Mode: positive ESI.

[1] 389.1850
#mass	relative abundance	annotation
70.0653	9	C4H8N+
82.0651	2
104.0527	4	C4H10NS+
116.0704	100	C5H10NO2+
127.0865	64	C6H11N2O+
175.0895	57	C7H15N2OS+
186.0579	2
187.1074	91	C8H15N2O3+
188.1103	3
203.0844	76
229.0985	3
259.0439	2
274.1216	31	C11H20N3O3S+
382.8130	2
Call: Ion C16H29N4O5S+, likely [M+H]+ of C16H28N4O5S; structure open. Class: Polypeptides. Confidence 1.00.
Ranked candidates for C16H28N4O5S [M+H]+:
CSCCC(NC(=O)C(C)N)C(=O)NC(C)C(=O)N1CCCC1C(=O)O (in silico), p=22%
something else, p=78%

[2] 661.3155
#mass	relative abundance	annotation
86.0964	100	C5H12N+
101.0709	61	C4H9N2O+
129.0659	77	C5H9N2O2+
169.1335	28	C9H17N2O+
186.0872	28	C7H12N3O3+
230.1137	63
231.0971	38	C9H15N2O5+
242.1499	36	C11H20N3O3+
248.1237	56	C9H18N3O5+
301.1137	47	C11H17N4O6+
412.1451	31
414.1975	56
542.2564	41	C22H36N7O9+
661.3140	52	C26H45N8O12+ precursor
Call: Ion C26H45N8O12+, likely [M+H]+ of C26H44N8O12; structure open. Confidence 0.99.

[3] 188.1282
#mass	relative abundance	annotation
55.0545	5	C4H7+
69.0699	6	C5H9+
83.0855	43	C6H11+
84.9600	5
111.0804	46	C7H11O+ (loss of C2H7NO2)
128.1070	24	C7H14NO+ (loss of C2H4O2)
138.0910	13	C8H12NO+ (loss of CH6O2)
139.0752	69	C8H11O2+ (loss of CH7NO)
143.1061	6	C8H15O2+ (loss of CH3NO)
156.1019	100	C8H14NO2+ (loss of CH4O)
157.0839	16
173.9935	8
174.1123	26	C8H16NO3+ (loss of CH2)
174.9944	5
Call: Ion C9H18NO3+, likely [M+H]+ of C9H17NO3; structure open. Confidence 0.95.
Ranked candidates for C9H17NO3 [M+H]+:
methyl 8-amino-8-oxooctanoate, COC(=O)CCCCCCC(N)=O, p=27%
something else, p=73%

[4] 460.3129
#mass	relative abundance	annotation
84.0805	18	C5H10N+
86.0966	16	C5H12N+
129.1023	100	C6H13N2O+
129.1239	6
171.1118	3
197.1680	4
198.1228	8	C9H16N3O2+
216.1341	53	C9H18N3O3+
245.1852	8	C12H25N2O3+
270.1819	8
311.2060	16
329.2189	23	C15H29N4O4+
415.6631	5
460.3136	42	C21H42N5O6+ precursor
Call: Ion C21H42N5O6+, likely [M+H]+ of C21H41N5O6; structure open. Confidence 0.99.
Ranked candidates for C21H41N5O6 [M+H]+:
CC(C)CC(NC(=O)C(CC(C)C)NC(=O)C(CO)NC(=O)C(N)CCCCN)C(=O)O (in silico), p=5%
CCC(C)C(NC(=O)C(CO)NC(=O)C(N)CCCCN)C(=O)NC(CC(C)C)C(=O)O (in silico), p=4%
CCC(C)C(NC(=O)C(CC(C)C)NC(=O)C(CO)NC(=O)C(N)CCCCN)C(=O)O (in silico), p=3%
something else, p=88%

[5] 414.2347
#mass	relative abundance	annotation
70.0651	50	C4H8N+
84.0443	22	C4H6NO+
101.0709	100	C4H9N2O+
127.0866	88	C6H11N2O+
132.1018	8	C6H14NO2+
155.0814	54	C7H11N2O2+
172.1075	13	C7H14N3O2+
197.1282	11	C10H17N2O2+
226.1185	8	C10H16N3O3+
242.1491	19	C11H20N3O3+
243.1339	22	C11H19N2O4+
260.1615	7
283.1396	25	C12H19N4O4+
396.2255	8
Call: Ion C18H32N5O6+, likely [M+H]+ of C18H31N5O6; structure open. Class: Polypeptides. Confidence 1.00.

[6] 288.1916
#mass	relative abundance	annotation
69.0697	1
72.0809	5	C4H10N+
75.0553	7	C2H7N2O+
86.0964	22	C5H12N+
90.9762	1
118.0861	8	C5H12NO2+
143.1179	100	C7H15N2O+
144.1210	2
171.1127	28	C8H15N2O2+
242.9287	3
Call: Ion C13H26N3O4+, likely [M+H]+ of C13H25N3O4; structure open. Confidence 0.98.
Ranked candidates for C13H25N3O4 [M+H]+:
Gly-Ile-Val, CCC(C)C(NC(=O)CN)C(=O)NC(C(=O)O)C(C)C, p=23%
Gly-Leu-Val, CC(C)CC(NC(=O)CN)C(=O)NC(C(=O)O)C(C)C, p=7%
something else, p=70%

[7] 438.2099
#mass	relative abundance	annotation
81.0694	4	C6H9+
84.0807	53	C5H10N+
102.0911	3
110.0967	7	C7H12N+
123.1168	22	C9H15+
155.0323	5	C5H8NaO4+
166.1588	43	C11H20N+
206.1512	4	C11H21NNaO+
284.1856	11	C15H26NO4+
298.2003	100	C16H28NO4+
299.2071	7
306.1671	22	C15H25NNaO4+
338.1937	37	C16H29NNaO5+
438.2096	50	C20H33NNaO8+ precursor
Call: Ion C20H33NNaO8+, likely [M+Na]+ of C20H33NO8; structure open. Confidence 0.98.

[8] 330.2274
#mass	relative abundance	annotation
76.0753	7	C3H10NO+
81.0696	5	C6H9+
84.0803	6	C5H10N+
84.9595	5
98.9843	25
115.0382	5	C5H7O3+
116.1069	100	C6H14NO+
123.1168	27	C9H15+
133.0492	3
142.1229	4	C8H16NO+
288.9272	4
297.8753	5
315.8839	13
330.2265	76	C17H32NO5+ precursor
Call: Ion C17H32NO5+, likely [M+H]+ of C17H31NO5; structure open. Class: Fatty Acyls. Confidence 0.93.
Ranked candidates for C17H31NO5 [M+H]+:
COCCN1C(C)(C)CC(OC(=O)CCCC(=O)O)CC1(C)C (in silico), p=9%
COCCN1C(C)(C)CC(OC(=O)CCC(=O)OC)CC1(C)C (in silico), p=6%
something else, p=85%

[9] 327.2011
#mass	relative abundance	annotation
87.0439	2
89.0597	100	C4H9O2+ (*CCOCCO)
90.0630	2
98.9842	11
107.0700	1
133.0859	68	C6H13O3+ (*CCOCCOCCO)
134.0898	2
174.9916	3
177.1121	18	C8H17O4+ (*CCOCCOCCOCCO)
195.1216	2
221.1385	2
239.1464	2
283.1711	2
327.2026	13	C14H31O8+ precursor
Call: Best structure, with high confidence: heptaethylene glycol, OCCOCCOCCOCCOCCOCCOCCO (C14H30O8, [M+H]+). Class: Organooxygen compounds. Confidence 0.98.
Ranked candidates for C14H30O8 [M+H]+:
heptaethylene glycol, OCCOCCOCCOCCOCCOCCOCCO, p=98%
something else, p=2%

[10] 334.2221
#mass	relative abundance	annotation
83.0852	1
97.1009	5	C7H13+
107.0850	1
125.0960	5	C8H13O+
215.1273	100	C11H19O4+
216.1303	4
334.2218	43	C16H32NO6+ precursor
Call: Precursor ion composition C16H32NO6+; no structure assigned.

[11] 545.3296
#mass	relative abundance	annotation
86.0964	100	C5H12N+
131.1180	29	C6H15N2O+
171.1130	8	C8H15N2O2+
187.1443	29	C9H19N2O2+
215.1393	38	C10H19N2O3+
225.1245	16
242.1494	49	C11H20N3O3+
243.1334	22	C11H19N2O4+
303.1666	13	C12H23N4O5+
304.1864	16	C13H26N3O5+
325.1897	18
343.1960	29
438.2745	11
527.3185	11	C24H43N6O7+ (loss of H2O)
Call: Ion C24H45N6O8+, likely [M+H]+ of C24H44N6O8; structure open. Confidence 0.99.

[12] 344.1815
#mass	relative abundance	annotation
74.0600	15	C3H8NO+
84.0442	9	C4H6NO+
86.0963	85	C5H12N+
132.1019	100	C6H14NO2+
139.0869	4
140.0705	34	C7H10NO2+
167.0810	10	C8H11N2O2+
168.0638	3
185.0919	24	C8H13N2O3+
195.0763	6	C9H11N2O3+
213.0865	12	C9H13N2O4+
233.1494	6	C10H21N2O4+
280.1670	3
315.8820	6
Call: Ion formula C15H26N3O6+; adduct and structure open. Confidence 1.00.

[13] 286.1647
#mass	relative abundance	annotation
70.0648	1
84.9597	2
126.0544	2
128.0706	3
129.0906	1
142.0864	3
144.0658	13	C6H10NO3+
172.0602	100	C7H10NO4+
173.0630	2
240.1593	8	C13H22NO3+ (loss of CH2O2)
240.9314	3
258.8785	1
272.9646	1
286.1677	6	C14H24NO5+ precursor
Call: Ion C14H24NO5+, likely [M+H]+ of C14H23NO5; structure open. Class: Carboxylic acids and derivatives. Confidence 0.97.

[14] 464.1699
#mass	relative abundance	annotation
76.0214	22	C2H6NS+
85.0646	12	C5H9O+
86.0965	11	C5H12N+
130.0499	14	C5H8NO3+
139.0752	33	C8H11O2+
162.0221	27	C5H8NO3S+
179.0490	34
189.0609	19	C11H11NS+•
214.0882	31
232.0996	21	C10H18NO3S+
299.1024	21	C16H15N2O4+
317.1168	100	C13H21N2O5S+
335.1259	17	C13H23N2O6S+
389.1402	23
Call: Ion C18H30N3O9S+, likely [M+H]+ of C18H29N3O9S; structure open. Class: Carboxylic acids and derivatives. Confidence 0.95.

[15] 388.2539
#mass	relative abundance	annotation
87.0439	3
89.0597	100	C4H9O2+ (*CCOCCO)
90.0633	1
107.0698	1
131.0704	2
133.0859	84	C6H13O3+ (*CCOCCOCCO)
177.1120	34	C8H17O4+ (*CCOCCOCCOCCO)
221.1391	5
239.1461	2
265.1628	2
283.1758	4	C12H27O7+ (*OCCOCCOCCOCCOCCOCCO)
327.2020	4	C14H31O8+ (*OCCOCCOCCOCCOCCOCCOCCO)
371.2272	53	C16H35O9+ (loss of NH3)
372.2308	4
Call: Best structure, with high confidence: Octaethylene glycol, OCCOCCOCCOCCOCCOCCOCCOCCO (C16H34O9, [M+NH4]+). Class: Organooxygen compounds. Confidence 0.92.
Ranked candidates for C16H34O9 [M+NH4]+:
Octaethylene glycol, OCCOCCOCCOCCOCCOCCOCCOCCO, p=92%
something else, p=8%

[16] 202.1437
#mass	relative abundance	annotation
55.0543	4
79.0542	3
83.0855	8	C6H11+
93.0694	3
97.1010	26	C7H13+
107.0855	18	C8H11+ (loss of C2H9NO3)
124.1119	6	C8H14N+ (loss of C2H6O3)
125.0960	42	C8H13O+ (loss of C2H7NO2)
135.0802	19	C9H11O+ (loss of CH9NO2)
142.1226	12	C8H16NO+ (loss of C2H4O2)
152.1069	12	C9H14NO+ (loss of CH6O2)
153.0905	20	C9H13O2+ (loss of CH7NO)
157.1228	3
170.1172	100	C9H16NO2+ (loss of CH4O)
Call: Ion C10H20NO3+, likely [M+H]+ of C10H19NO3; structure open. Class: Fatty Acyls. Confidence 0.99.
Ranked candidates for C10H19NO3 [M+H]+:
methyl 9-amino-9-oxononanoate, COC(=O)CCCCCCCC(N)=O, p=42%
10-amino-10-oxodecanoic acid, NC(=O)CCCCCCCCC(=O)O, p=3%
8-amino-3,6-dimethyl-8-oxooctanoic acid, CC(CCC(C)CC(=O)O)CC(N)=O, p=3%
something else, p=52%

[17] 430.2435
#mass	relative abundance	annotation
81.0698	7	C6H9+
84.0807	6	C5H10N+
99.0439	6	C5H7O2+
102.0912	7	C5H12NO+
115.0388	12	C5H7O3+
123.1166	25	C9H15+
133.0494	1
159.0650	26	C7H11O4+
176.0915	4	C7H14NO4+
216.1226	100	C10H18NO4+
217.1259	4
242.1389	4	C12H20NO4+
298.2023	2
430.2426	46	C21H36NO8+ precursor
Call: Ion formula C21H36NO8+; adduct and structure open. Class: Carboxylic acids and derivatives. Confidence 0.99.

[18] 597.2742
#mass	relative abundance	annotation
84.0444	50	C4H6NO+
86.0963	81	C5H12N+
101.0709	36	C4H9N2O+
102.0548	27	C4H8NO2+
120.0654	42	C4H10NO3+
197.1283	36	C10H17N2O2+
215.1386	100	C10H19N2O3+
225.1229	31	C11H17N2O3+
230.1129	24	C9H16N3O4+
231.0965	21
243.1343	17
519.2286	26	C23H29F2N8O4+ (loss of C6H6)
579.2627	22	C29H33F2N8O3+ (loss of H2O)
591.2144	26
Call: Ion C29H35F2N8O4+; neutral C29H34F2N8O4, RDBE 16; structure open.

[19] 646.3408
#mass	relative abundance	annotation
84.0444	10	C4H6NO+
86.0964	100	C5H12N+
101.0708	19	C4H9N2O+
131.1182	8	C6H15N2O+
132.1015	9	C6H14NO2+
240.1345	8	C11H18N3O3+
242.1497	20	C11H20N3O3+
286.1390	20	C12H20N3O5+
303.1686	7
326.1701	8	C15H24N3O5+
343.1970	12
414.1979	11
515.2459	14	C21H35N6O9+
628.3267	13
Call: Ion C27H48N7O11+, likely [M+H]+ of C27H47N7O11; structure open. Confidence 0.99.

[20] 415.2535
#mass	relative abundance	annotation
87.0440	5	C4H7O2+
89.0596	100	C4H9O2+ (*CCOCCO)
90.0632	2
131.0707	2	C6H11O3+
133.0857	78	C6H13O3+ (*CCOCCOCCO)
134.0894	2
175.0967	1	C8H15O4+
177.1118	23	C8H17O4+ (*CCOCCOCCOCCO)
177.1467	1
221.1383	3	C10H21O5+ (*CCOCCOCCOCCOCCO)
239.1477	1	C10H23O6+ (*OCCOCCOCCOCCOCCO)
283.1750	1	C12H27O7+ (*OCCOCCOCCOCCOCCOCCO)
371.2241	1
415.2580	6	C18H39O10+ precursor
Call: C18H38O10, seen as [M+H]+. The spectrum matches Nonaethylene glycol, OCCOCCOCCOCCOCCOCCOCCOCCOCCO (MSI level 2). (Organooxygen compounds). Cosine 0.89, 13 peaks.

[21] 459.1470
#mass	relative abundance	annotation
159.0654	5	C7H11O4+
181.0467	22	C7H10NaO4+
182.0508	1
218.7726	1
241.0677	100	C9H14NaO6+
242.0730	5
349.6542	1
Call: Ion formula C18H28NaO12+; adduct and structure open. Confidence 0.96.

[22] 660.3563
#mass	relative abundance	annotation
84.0444	30	C4H6NO+
86.0964	45	C5H12N+
101.0709	80	C4H9N2O+
187.1441	17	C9H19N2O2+
195.0761	13	C9H11N2O3+
201.1232	100	C9H17N2O3+
212.1027	48	C9H14N3O3+
215.1389	11	C10H19N2O3+
229.1179	34	C10H17N2O4+
230.1142	16
357.1766	27	C15H25N4O6+
440.2137	45	C19H30N5O7+
458.2241	32	C19H32N5O8+
553.2985	34	C25H41N6O8+
Call: Ion C28H50N7O11+, likely [M+H]+ of C28H49N7O11; structure open. Confidence 1.00.

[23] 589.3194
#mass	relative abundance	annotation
84.0444	30	C4H6NO+
86.0963	32	C5H12N+
101.0709	85	C4H9N2O+
132.1018	18	C6H14NO2+
201.1231	100	C9H17N2O3+
212.1025	14	C9H14N3O3+
229.1180	37	C10H17N2O4+
230.1135	13	C9H16N3O4+
246.1437	12	C10H20N3O4+
326.1711	14	C15H24N3O5+
343.1969	22
357.1765	27	C15H25N4O6+
458.2249	17	C19H32N5O8+
571.3077	19	C25H43N6O9+ (loss of H2O)
Call: Ion C25H45N6O10+, likely [M+H]+ of C25H44N6O10; structure open. Class: Carboxylic acids and derivatives. Confidence 1.00.

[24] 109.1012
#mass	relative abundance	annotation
55.0543	4	C4H7+ (loss of C4H6)
65.0383	2
67.0542	89	C5H7+ (loss of C3H6)
68.0576	3
69.0700	3
79.0538	4	C6H7+ (loss of C2H6)
81.0330	2
81.0699	26	C6H9+ (loss of C2H4)
87.9237	1
107.0848	4
109.1009	100	C8H13+ precursor
Call: Ion formula C8H13+; adduct and structure open. Confidence 1.00.

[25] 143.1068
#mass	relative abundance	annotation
55.0546	37	C4H7+ (loss of C4H8O2)
69.0699	37	C5H9+ (loss of C3H6O2)
83.0855	100	C6H11+ (loss of C2H4O2)
84.9595	24
92.9499	36
97.0648	13	C6H9O+ (loss of C2H6O)
111.0811	20	C7H11O+ (loss of CH4O)
118.9540	30
Call: Ion formula C8H15O2+; adduct and structure open. May be an in-source fragment. Confidence 1.00.

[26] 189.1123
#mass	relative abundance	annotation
55.0545	12	C4H7+
69.0700	13	C5H9+
83.0856	100	C6H11+
84.9596	15
92.9499	15
111.0805	72	C7H11O+ (loss of C2H6O3)
129.0912	7	C7H13O2+ (loss of C2H4O2)
139.0754	34	C8H11O2+ (loss of CH6O2)
142.9380	6
143.1066	15	C8H15O2+ (loss of CH2O2)
157.0860	33	C8H13O3+ (loss of CH4O)
174.9962	8
175.0958	6	C8H15O4+ (loss of CH2)
189.1118	51	C9H17O4+ precursor
Call: Ion C9H17O4+, likely [M+H]+ of C9H16O4; structure open. Confidence 0.94.
Ranked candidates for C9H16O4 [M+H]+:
Suberic acid monomethyl ester, COC(=O)CCCCCCC(=O)O, p=26%
Azelaic acid, O=C(O)CCCCCCCC(=O)O, p=8%
something else, p=66%

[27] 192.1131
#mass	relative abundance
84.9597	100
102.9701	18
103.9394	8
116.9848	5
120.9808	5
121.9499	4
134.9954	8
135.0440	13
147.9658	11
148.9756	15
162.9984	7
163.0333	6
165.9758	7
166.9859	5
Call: Unassigned.

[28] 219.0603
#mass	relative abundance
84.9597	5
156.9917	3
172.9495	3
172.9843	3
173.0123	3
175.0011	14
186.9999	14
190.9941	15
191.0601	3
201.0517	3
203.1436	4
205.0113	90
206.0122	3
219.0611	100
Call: No annotation.

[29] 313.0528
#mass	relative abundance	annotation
84.9595	12
102.9711	1
202.9942	9
221.0052	34
239.0156	100
240.0193	2
249.0025	2
253.0325	5	C15H9O2S+ (loss of C2H4O2)
257.0260	17	C14H9O3S+ (loss of C3H4O)
267.0103	42
268.0124	1
281.0255	3
285.0209	20	C15H9O4S+ (loss of C2H4)
299.0348	1
Call: Formula C17H12O4S ([M+H]+), rings plus double bonds: 12. No structure assigned.

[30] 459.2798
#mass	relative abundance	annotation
73.0648	1
87.0440	6	C4H7O2+
89.0597	100	C4H9O2+
90.0634	2
131.0697	2	C6H11O3+
133.0859	71	C6H13O3+
134.0888	2
175.0957	2	C8H15O4+
177.1119	20	C8H17O4+
221.1363	2
239.1494	1	C10H23O6+
459.2838	3	C20H43O11+ precursor
Call: [M+H]+ of C20H42O11. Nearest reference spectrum decaethylene glycol, OCCOCCOCCOCCOCCOCCOCCOCCOCCOCCO; the fit is partial, so an isomer is as likely. Class: Organic oxygen compounds > Organooxygen compounds. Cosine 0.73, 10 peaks.

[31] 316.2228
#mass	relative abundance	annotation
84.9590	3
86.0963	100	C5H12N+
102.0913	8	C5H12NO+
123.1165	2
132.1020	23	C6H14NO2+
157.1334	66	C8H17N2O+
158.1356	3
172.9884	1
185.1282	72	C9H17N2O2+
186.1313	4
203.1387	34	C9H19N2O3+
204.1395	2
215.0656	2
242.9281	7
Call: Ion C15H30N3O4+, likely [M+H]+ of C15H29N3O4; structure open. Confidence 0.99.
Ranked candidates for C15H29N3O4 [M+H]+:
Leu-Ala-Leu, CC(C)CC(N)C(=O)NC(C)C(=O)NC(CC(C)C)C(=O)O, p=13%
something else, p=87%

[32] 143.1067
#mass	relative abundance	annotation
55.0545	71	C4H7+ (loss of C4H8O2)
79.0045	24
83.0856	69	C6H11+ (loss of C2H4O2)
84.9433	23
84.9597	39
92.9494	51
97.0647	33	C6H9O+ (loss of C2H6O)
97.1014	100	C7H13+ (loss of CH2O2)
98.0602	28
98.9596	42
111.0570	27
118.9545	45
125.0962	33	C8H13O+ (loss of H2O)
Call: Ion C8H15O2+, likely [M+H]+ of C8H14O2; structure open. Class: Lactones. Confidence 0.91.
Ranked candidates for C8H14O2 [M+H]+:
CCCC1CCCC(=O)O1, p=38%
3-Hexenyl acetate, CCC=CCCOC(C)=O, p=6%
Cyclohexylacetic acid, O=C(O)CC1CCCCC1, p=6%
something else, p=50%

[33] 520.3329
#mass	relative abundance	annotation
87.0437	8	C4H7O2+
89.0596	100	C4H9O2+ (*CCOCCO)
107.0713	3
131.0702	4	C6H11O3+
133.0858	88	C6H13O3+ (*CCOCCOCCO)
134.0894	3
175.0965	4	C8H15O4+
177.0777	2
177.1118	35	C8H17O4+ (*CCOCCOCCOCCO)
221.1405	7
283.1754	3
503.3060	22	C22H47O12+ (loss of NH3)
504.3061	3
520.3315	3	C22H50NO12+ precursor
Call: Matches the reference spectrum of undecaethylene glycol. Formula C22H46O12, ion [M+NH4]+, structure OCCOCCOCCOCCOCCOCCOCCOCCOCCOCCOCCO. Compound class: Organic oxygen compounds > Organooxygen compounds. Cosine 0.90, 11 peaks.
